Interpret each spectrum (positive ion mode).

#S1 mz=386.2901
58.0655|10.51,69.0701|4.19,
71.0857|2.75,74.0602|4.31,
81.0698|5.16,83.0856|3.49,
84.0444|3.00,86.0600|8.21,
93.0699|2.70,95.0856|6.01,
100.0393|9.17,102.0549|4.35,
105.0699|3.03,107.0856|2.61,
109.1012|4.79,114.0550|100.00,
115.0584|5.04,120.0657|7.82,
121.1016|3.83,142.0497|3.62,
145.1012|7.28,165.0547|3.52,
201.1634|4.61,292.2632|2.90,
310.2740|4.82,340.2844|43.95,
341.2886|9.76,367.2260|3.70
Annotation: Ion C21H40NO5+, likely [M+H]+ of C21H39NO5; structure open. Confidence 0.90. Eluted at 447 s.
Peak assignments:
- 58.0655 C3H8N+
- 69.0701 C5H9+
- 74.0602 C3H8NO+
- 81.0698 C6H9+
- 86.0600 C4H8NO+
- 95.0856 C7H11+
- 100.0393 C4H6NO2+
- 102.0549 C4H8NO2+
- 109.1012 C8H13+
- 114.0550 C5H8NO2+
- 120.0657 C4H10NO3+
- 145.1012 C11H13+
- 201.1634 C15H21+
- 310.2740 C19H36NO2+
- 340.2844 C20H38NO3+

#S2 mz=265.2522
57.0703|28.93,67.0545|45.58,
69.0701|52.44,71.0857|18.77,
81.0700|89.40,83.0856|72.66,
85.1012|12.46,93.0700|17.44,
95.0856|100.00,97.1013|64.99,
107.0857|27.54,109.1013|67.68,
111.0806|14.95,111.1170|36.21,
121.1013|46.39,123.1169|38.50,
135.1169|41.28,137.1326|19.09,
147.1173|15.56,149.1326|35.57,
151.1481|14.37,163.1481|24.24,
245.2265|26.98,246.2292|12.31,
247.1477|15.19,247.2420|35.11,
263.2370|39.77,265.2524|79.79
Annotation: Lipid FA 18:1 (C18H34O2, [M+H-H2O]+), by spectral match. Double-bond position and branching are not determined. Eluted at 468 s.
Peak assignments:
- 57.0703 C4H9+
- 67.0545 C5H7+
- 69.0701 C5H9+
- 71.0857 C5H11+
- 81.0700 C6H9+
- 83.0856 C6H11+
- 85.1012 C6H13+
- 93.0700 C7H9+
- 95.0856 C7H11+
- 97.1013 C7H13+
- 107.0857 C8H11+
- 109.1013 C8H13+
- 111.0806 C7H11O+
- 111.1170 C8H15+
- 121.1013 C9H13+
- 123.1169 C9H15+
- 135.1169 C10H15+
- 137.1326 C10H17+
- 149.1326 C11H17+
- 151.1481 C11H19+
- 163.1481 C12H19+
- 247.2420 C18H31+
- 265.2524 C18H33O+ precursor

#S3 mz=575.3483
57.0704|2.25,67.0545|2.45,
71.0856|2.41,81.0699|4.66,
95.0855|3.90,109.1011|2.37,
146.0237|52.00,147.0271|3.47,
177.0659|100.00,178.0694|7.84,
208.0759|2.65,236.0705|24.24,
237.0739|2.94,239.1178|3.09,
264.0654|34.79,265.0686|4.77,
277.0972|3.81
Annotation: Unknown. Eluted at 445 s.

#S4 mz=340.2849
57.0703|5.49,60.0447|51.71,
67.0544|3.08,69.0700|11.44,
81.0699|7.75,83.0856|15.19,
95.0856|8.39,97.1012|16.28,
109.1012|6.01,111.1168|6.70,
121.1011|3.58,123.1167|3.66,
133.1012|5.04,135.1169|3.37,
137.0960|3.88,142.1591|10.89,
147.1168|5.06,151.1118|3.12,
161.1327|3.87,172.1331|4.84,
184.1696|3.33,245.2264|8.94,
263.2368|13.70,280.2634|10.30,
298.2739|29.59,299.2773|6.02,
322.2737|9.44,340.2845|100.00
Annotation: Composition C20H38NO3+; not identified further. Confidence 1.00. Eluted at 427 s.
Peak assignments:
- 57.0703 C4H9+
- 60.0447 C2H6NO+
- 67.0544 C5H7+
- 69.0700 C5H9+
- 81.0699 C6H9+
- 83.0856 C6H11+
- 95.0856 C7H11+
- 97.1012 C7H13+
- 109.1012 C8H13+
- 111.1168 C8H15+
- 121.1011 C9H13+
- 123.1167 C9H15+
- 133.1012 C10H13+
- 135.1169 C10H15+
- 137.0960 C9H13O+
- 142.1591 C9H20N+
- 147.1168 C11H15+
- 151.1118 C10H15O+
- 161.1327 C12H17+
- 172.1331 C9H18NO2+
- 184.1696 C11H22NO+
- 245.2264 C18H29+
- 263.2368 C18H31O+
- 280.2634 C18H34NO+
- 298.2739 C18H36NO2+
- 322.2737 C20H36NO2+
- 340.2845 C20H38NO3+ precursor

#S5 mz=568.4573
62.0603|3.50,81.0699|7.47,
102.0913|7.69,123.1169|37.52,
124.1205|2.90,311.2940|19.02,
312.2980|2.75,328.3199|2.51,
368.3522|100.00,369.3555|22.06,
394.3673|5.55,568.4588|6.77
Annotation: Ion C33H62NO6+, likely [M+H]+ of C33H61NO6; structure open. Likely class: Fatty Acyls. Confidence 0.95. Eluted at 430 s.
Candidates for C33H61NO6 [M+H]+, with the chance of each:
- CCCCCCCCCCCCCCCCCC(=O)OCCN1C(C)(C)CC(OC(=O)CCC(=O)O)CC1(C)C (in silico) 22%
- something else 78%
Peak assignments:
- 81.0699 C6H9+
- 102.0913 C5H12NO+
- 123.1169 C9H15+
- 311.2940 C20H39O2+
- 368.3522 C23H46NO2+
- 394.3673 C25H48NO2+
- 568.4588 C33H62NO6+ precursor

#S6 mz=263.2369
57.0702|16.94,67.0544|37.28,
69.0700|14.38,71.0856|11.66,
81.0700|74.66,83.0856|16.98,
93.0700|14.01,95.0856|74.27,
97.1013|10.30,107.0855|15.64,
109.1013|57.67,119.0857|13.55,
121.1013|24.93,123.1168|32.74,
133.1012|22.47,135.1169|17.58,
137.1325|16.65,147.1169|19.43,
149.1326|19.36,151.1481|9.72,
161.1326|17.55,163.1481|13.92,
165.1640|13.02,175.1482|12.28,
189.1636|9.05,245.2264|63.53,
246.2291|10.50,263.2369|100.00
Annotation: Composition C18H31O+; not identified further. Likely class: Fatty Acyls. Confidence 1.00. Eluted at 430 s.
Peak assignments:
- 57.0702 C4H9+
- 67.0544 C5H7+
- 69.0700 C5H9+
- 71.0856 C5H11+
- 81.0700 C6H9+
- 83.0856 C6H11+
- 93.0700 C7H9+
- 95.0856 C7H11+
- 97.1013 C7H13+
- 107.0855 C8H11+
- 109.1013 C8H13+
- 119.0857 C9H11+
- 121.1013 C9H13+
- 123.1168 C9H15+
- 133.1012 C10H13+
- 135.1169 C10H15+
- 137.1325 C10H17+
- 147.1169 C11H15+
- 149.1326 C11H17+
- 151.1481 C11H19+
- 161.1326 C12H17+
- 163.1481 C12H19+
- 165.1640 C12H21+
- 175.1482 C13H19+
- 189.1636 C14H21+
- 245.2264 C18H29+
- 263.2369 C18H31O+ precursor

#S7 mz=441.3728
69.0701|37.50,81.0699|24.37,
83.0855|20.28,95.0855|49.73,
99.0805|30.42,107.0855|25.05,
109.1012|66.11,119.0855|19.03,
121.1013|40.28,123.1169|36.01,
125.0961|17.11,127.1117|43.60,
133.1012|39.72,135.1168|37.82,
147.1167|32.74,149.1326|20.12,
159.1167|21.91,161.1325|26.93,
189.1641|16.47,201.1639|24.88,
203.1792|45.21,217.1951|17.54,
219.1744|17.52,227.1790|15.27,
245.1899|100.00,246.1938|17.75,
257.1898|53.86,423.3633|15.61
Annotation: Composition C30H49O2+; not identified further. Confidence 1.00. Eluted at 452 s.
Peak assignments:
- 69.0701 C5H9+
- 81.0699 C6H9+
- 83.0855 C6H11+
- 95.0855 C7H11+
- 99.0805 C6H11O+
- 107.0855 C8H11+
- 109.1012 C8H13+
- 119.0855 C9H11+
- 121.1013 C9H13+
- 123.1169 C9H15+
- 125.0961 C8H13O+
- 127.1117 C8H15O+
- 133.1012 C10H13+
- 135.1168 C10H15+
- 147.1167 C11H15+
- 149.1326 C11H17+
- 159.1167 C12H15+
- 161.1325 C12H17+
- 189.1641 C14H21+
- 201.1639 C15H21+
- 203.1792 C15H23+
- 217.1951 C16H25+
- 219.1744 C15H23O+
- 227.1790 C17H23+
- 245.1899 C17H25O+
- 257.1898 C18H25O+
- 423.3633 C30H47O+

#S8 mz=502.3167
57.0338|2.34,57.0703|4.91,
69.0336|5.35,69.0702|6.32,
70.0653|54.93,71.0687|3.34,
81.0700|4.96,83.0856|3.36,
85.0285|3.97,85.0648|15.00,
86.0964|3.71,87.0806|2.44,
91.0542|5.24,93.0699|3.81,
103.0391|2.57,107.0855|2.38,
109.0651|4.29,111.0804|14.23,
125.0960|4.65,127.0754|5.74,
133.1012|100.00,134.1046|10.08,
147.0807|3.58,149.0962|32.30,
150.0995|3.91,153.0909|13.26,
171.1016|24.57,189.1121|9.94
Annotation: Composition C29H44NO6+; not identified further. Confidence 1.00. Eluted at 437 s.
Peak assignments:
- 57.0703 C4H9+
- 69.0336 C4H5O+
- 69.0702 C5H9+
- 81.0700 C6H9+
- 85.0648 C5H9O+
- 91.0542 C7H7+
- 109.0651 C7H9O+
- 111.0804 C7H11O+
- 125.0960 C8H13O+
- 127.0754 C7H11O2+
- 133.1012 C10H13+
- 149.0962 C10H13O+
- 153.0909 C9H13O2+
- 171.1016 C9H15O3+
- 189.1121 C9H17O4+

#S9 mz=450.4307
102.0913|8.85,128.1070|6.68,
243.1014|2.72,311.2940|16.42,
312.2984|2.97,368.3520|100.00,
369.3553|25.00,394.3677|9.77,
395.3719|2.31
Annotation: Composition C29H56NO2+; not identified further. Confidence 0.97. Eluted at 440 s.
Peak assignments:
- 102.0913 C5H12NO+
- 128.1070 C7H14NO+
- 311.2940 C20H39O2+
- 368.3520 C23H46NO2+
- 394.3677 C25H48NO2+

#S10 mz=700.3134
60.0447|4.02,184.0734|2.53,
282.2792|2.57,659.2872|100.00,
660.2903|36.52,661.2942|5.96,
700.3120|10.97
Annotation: Not annotated. Eluted at 465 s.

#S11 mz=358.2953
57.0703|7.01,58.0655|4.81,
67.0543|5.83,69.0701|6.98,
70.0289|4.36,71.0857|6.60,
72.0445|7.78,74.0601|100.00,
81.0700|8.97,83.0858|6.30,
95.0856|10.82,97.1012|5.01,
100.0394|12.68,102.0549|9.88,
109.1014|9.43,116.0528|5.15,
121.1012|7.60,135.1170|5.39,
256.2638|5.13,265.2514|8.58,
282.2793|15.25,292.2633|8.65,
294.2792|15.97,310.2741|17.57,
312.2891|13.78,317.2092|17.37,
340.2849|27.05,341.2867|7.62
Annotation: Composition C20H40NO4+; not identified further. Confidence 1.00. Eluted at 445 s.
Peak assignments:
- 57.0703 C4H9+
- 58.0655 C3H8N+
- 67.0543 C5H7+
- 69.0701 C5H9+
- 70.0289 C3H4NO+
- 71.0857 C5H11+
- 72.0445 C3H6NO+
- 74.0601 C3H8NO+
- 81.0700 C6H9+
- 83.0858 C6H11+
- 95.0856 C7H11+
- 97.1012 C7H13+
- 100.0394 C4H6NO2+
- 102.0549 C4H8NO2+
- 109.1014 C8H13+
- 121.1012 C9H13+
- 135.1170 C10H15+
- 256.2638 C16H34NO+
- 282.2793 C18H36NO+
- 292.2633 C19H34NO+
- 294.2792 C19H36NO+
- 310.2741 C19H36NO2+
- 312.2891 C19H38NO2+
- 340.2849 C20H38NO3+

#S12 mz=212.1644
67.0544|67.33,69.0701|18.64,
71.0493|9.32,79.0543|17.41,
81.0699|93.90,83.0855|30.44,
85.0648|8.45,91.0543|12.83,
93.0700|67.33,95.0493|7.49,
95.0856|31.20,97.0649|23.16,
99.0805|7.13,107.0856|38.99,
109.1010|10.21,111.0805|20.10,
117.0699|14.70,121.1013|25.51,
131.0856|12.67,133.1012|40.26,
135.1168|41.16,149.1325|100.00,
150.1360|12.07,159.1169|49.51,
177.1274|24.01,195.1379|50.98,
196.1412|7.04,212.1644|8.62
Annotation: Composition C12H22NO2+; not identified further. Confidence 1.00. Eluted at 432 s.
Peak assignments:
- 67.0544 C5H7+
- 69.0701 C5H9+
- 71.0493 C4H7O+
- 79.0543 C6H7+
- 81.0699 C6H9+
- 83.0855 C6H11+
- 85.0648 C5H9O+
- 91.0543 C7H7+
- 93.0700 C7H9+
- 95.0493 C6H7O+
- 95.0856 C7H11+
- 97.0649 C6H9O+
- 99.0805 C6H11O+
- 107.0856 C8H11+
- 109.1010 C8H13+
- 111.0805 C7H11O+
- 117.0699 C9H9+
- 121.1013 C9H13+
- 131.0856 C10H11+
- 133.1012 C10H13+
- 135.1168 C10H15+
- 149.1325 C11H17+
- 159.1169 C12H15+
- 177.1274 C12H17O+
- 195.1379 C12H19O2+
- 212.1644 C12H22NO2+ precursor

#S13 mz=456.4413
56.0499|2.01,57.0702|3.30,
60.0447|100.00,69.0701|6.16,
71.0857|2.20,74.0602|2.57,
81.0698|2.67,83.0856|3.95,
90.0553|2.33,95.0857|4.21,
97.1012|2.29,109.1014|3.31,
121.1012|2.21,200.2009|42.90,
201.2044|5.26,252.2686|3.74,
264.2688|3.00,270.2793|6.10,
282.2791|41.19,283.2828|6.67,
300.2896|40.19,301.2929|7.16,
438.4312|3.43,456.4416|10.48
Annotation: Tentative composition C28H58NO3+. Confidence 0.78. Eluted at 455 s.
Peak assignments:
- 60.0447 C2H6NO+
- 69.0701 C5H9+
- 95.0857 C7H11+
- 200.2009 C12H26NO+
- 270.2793 C17H36NO+
- 282.2791 C18H36NO+
- 300.2896 C18H38NO2+
- 456.4416 C28H58NO3+ precursor

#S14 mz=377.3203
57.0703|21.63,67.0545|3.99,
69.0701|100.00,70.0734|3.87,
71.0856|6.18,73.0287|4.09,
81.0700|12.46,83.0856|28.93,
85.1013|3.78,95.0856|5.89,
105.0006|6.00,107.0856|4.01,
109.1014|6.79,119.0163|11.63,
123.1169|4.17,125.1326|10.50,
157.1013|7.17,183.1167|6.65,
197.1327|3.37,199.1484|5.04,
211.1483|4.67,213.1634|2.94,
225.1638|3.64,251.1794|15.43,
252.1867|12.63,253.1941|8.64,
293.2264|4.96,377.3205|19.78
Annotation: Composition C28H41+; not identified further. Confidence 1.00. Eluted at 424 s.
Peak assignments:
- 57.0703 C4H9+
- 69.0701 C5H9+
- 71.0856 C5H11+
- 81.0700 C6H9+
- 83.0856 C6H11+
- 95.0856 C7H11+
- 107.0856 C8H11+
- 109.1014 C8H13+
- 123.1169 C9H15+
- 125.1326 C9H17+
- 157.1013 C12H13+
- 183.1167 C14H15+
- 199.1484 C15H19+
- 211.1483 C16H19+
- 251.1794 C19H23+
- 252.1867 C19H24+•
- 293.2264 C22H29+
- 377.3205 C28H41+ precursor

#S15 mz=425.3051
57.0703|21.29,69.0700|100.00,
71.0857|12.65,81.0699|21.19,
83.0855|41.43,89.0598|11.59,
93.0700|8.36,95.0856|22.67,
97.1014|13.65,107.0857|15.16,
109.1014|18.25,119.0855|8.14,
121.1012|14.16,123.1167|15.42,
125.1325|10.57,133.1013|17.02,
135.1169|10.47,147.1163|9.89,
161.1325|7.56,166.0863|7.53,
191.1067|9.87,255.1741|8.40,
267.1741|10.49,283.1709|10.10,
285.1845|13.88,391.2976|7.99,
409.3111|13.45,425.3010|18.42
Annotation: Composition C28H41O3+; not identified further. Confidence 0.99. Eluted at 442 s.
Peak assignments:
- 57.0703 C4H9+
- 69.0700 C5H9+
- 71.0857 C5H11+
- 81.0699 C6H9+
- 83.0855 C6H11+
- 93.0700 C7H9+
- 95.0856 C7H11+
- 97.1014 C7H13+
- 107.0857 C8H11+
- 109.1014 C8H13+
- 119.0855 C9H11+
- 121.1012 C9H13+
- 123.1167 C9H15+
- 125.1325 C9H17+
- 133.1013 C10H13+
- 135.1169 C10H15+
- 147.1163 C11H15+
- 161.1325 C12H17+
- 191.1067 C12H15O2+
- 255.1741 C18H23O+
- 267.1741 C19H23O+
- 285.1845 C19H25O2+
- 425.3010 C28H41O3+ precursor

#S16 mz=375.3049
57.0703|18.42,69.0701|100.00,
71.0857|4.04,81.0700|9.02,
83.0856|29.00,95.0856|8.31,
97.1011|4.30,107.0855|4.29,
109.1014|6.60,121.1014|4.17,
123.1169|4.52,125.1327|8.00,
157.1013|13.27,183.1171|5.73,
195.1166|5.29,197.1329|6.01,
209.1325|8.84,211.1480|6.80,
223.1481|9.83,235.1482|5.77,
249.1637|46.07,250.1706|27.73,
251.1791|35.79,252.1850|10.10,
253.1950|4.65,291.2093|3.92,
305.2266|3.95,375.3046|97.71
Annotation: Composition C28H39+; not identified further. Confidence 1.00. Eluted at 450 s.
Peak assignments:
- 57.0703 C4H9+
- 69.0701 C5H9+
- 71.0857 C5H11+
- 81.0700 C6H9+
- 83.0856 C6H11+
- 95.0856 C7H11+
- 97.1011 C7H13+
- 107.0855 C8H11+
- 109.1014 C8H13+
- 121.1014 C9H13+
- 123.1169 C9H15+
- 125.1327 C9H17+
- 157.1013 C12H13+
- 183.1171 C14H15+
- 195.1166 C15H15+
- 197.1329 C15H17+
- 209.1325 C16H17+
- 211.1480 C16H19+
- 223.1481 C17H19+
- 235.1482 C18H19+
- 249.1637 C19H21+
- 251.1791 C19H23+
- 253.1950 C19H25+
- 375.3046 C28H39+ precursor

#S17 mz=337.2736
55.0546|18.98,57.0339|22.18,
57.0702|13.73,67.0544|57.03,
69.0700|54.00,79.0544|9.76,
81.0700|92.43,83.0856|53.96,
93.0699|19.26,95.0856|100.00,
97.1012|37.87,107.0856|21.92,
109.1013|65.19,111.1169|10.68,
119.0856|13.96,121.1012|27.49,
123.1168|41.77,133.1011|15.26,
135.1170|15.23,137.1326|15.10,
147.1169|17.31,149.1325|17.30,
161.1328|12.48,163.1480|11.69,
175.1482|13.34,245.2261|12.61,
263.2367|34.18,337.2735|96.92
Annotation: Composition C21H37O3+; not identified further. Confidence 1.00. Eluted at 447 s.
Peak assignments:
- 55.0546 C4H7+
- 57.0339 C3H5O+
- 57.0702 C4H9+
- 67.0544 C5H7+
- 69.0700 C5H9+
- 79.0544 C6H7+
- 81.0700 C6H9+
- 83.0856 C6H11+
- 93.0699 C7H9+
- 95.0856 C7H11+
- 97.1012 C7H13+
- 107.0856 C8H11+
- 109.1013 C8H13+
- 111.1169 C8H15+
- 119.0856 C9H11+
- 121.1012 C9H13+
- 123.1168 C9H15+
- 133.1011 C10H13+
- 135.1170 C10H15+
- 137.1326 C10H17+
- 147.1169 C11H15+
- 149.1325 C11H17+
- 161.1328 C12H17+
- 163.1480 C12H19+
- 175.1482 C13H19+
- 245.2261 C18H29+
- 263.2367 C18H31O+
- 337.2735 C21H37O3+ precursor

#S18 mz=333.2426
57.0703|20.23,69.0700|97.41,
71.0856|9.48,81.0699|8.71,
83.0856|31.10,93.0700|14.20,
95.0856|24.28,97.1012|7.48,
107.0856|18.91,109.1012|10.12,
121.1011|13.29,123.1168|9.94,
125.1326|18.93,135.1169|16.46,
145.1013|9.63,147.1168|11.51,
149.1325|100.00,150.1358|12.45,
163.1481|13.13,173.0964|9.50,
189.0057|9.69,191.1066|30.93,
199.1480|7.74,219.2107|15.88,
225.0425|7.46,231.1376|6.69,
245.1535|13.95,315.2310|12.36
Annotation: Composition C21H33O3+; not identified further. Confidence 1.00. Eluted at 442 s.
Peak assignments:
- 57.0703 C4H9+
- 69.0700 C5H9+
- 71.0856 C5H11+
- 81.0699 C6H9+
- 83.0856 C6H11+
- 93.0700 C7H9+
- 95.0856 C7H11+
- 97.1012 C7H13+
- 107.0856 C8H11+
- 109.1012 C8H13+
- 121.1011 C9H13+
- 123.1168 C9H15+
- 125.1326 C9H17+
- 135.1169 C10H15+
- 145.1013 C11H13+
- 147.1168 C11H15+
- 149.1325 C11H17+
- 163.1481 C12H19+
- 173.0964 C12H13O+
- 191.1066 C12H15O2+
- 199.1480 C15H19+
- 219.2107 C16H27+
- 231.1376 C15H19O2+
- 245.1535 C16H21O2+
- 315.2310 C21H31O2+

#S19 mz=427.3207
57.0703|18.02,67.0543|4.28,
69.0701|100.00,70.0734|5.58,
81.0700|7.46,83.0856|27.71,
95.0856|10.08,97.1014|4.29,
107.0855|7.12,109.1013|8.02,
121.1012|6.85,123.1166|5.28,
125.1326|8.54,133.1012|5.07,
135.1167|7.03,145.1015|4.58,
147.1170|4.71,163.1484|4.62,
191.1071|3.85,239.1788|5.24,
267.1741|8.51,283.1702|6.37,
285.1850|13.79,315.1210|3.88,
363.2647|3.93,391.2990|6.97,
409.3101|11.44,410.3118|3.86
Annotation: Composition C28H43O3+; not identified further. Confidence 1.00. Eluted at 458 s.
Peak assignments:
- 57.0703 C4H9+
- 67.0543 C5H7+
- 69.0701 C5H9+
- 81.0700 C6H9+
- 83.0856 C6H11+
- 95.0856 C7H11+
- 97.1014 C7H13+
- 107.0855 C8H11+
- 109.1013 C8H13+
- 121.1012 C9H13+
- 123.1166 C9H15+
- 125.1326 C9H17+
- 133.1012 C10H13+
- 135.1167 C10H15+
- 145.1015 C11H13+
- 147.1170 C11H15+
- 163.1484 C12H19+
- 239.1788 C18H23+
- 267.1741 C19H23O+
- 283.1702 C19H23O2+
- 285.1850 C19H25O2+
- 391.2990 C28H39O+
- 409.3101 C28H41O2+

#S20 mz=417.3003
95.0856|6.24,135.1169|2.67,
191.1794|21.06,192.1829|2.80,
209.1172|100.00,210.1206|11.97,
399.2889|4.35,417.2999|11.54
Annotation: Tentative composition C26H41O4+. Confidence 0.85. Eluted at 424 s.
Peak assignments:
- 95.0856 C7H11+
- 191.1794 C14H23+
- 209.1172 C12H17O3+
- 399.2889 C26H39O3+
- 417.2999 C26H41O4+ precursor

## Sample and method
Listed for the study as a whole: Alternaria sp. CIGOM4, Penicillium echinulatum CONTIG4, Biatriospora sp. CIGOM2, Penicillium sp. CIGOM10
Mass spectrometer: Q Exactive Plus
Study design: Fungal strains isolated from deep-sea sediments of the Gulf of Mexico were grown on rice medium under different temperature, light and salinity conditions (OSMAC) to explore their chemistry and antimicrobial potential. Extracts were profiled by LC-MS/MS and molecular networking.
Material: rice culture organic extract
Data set: CIGOM SELECTED 15 g 20210726 MASSIVE
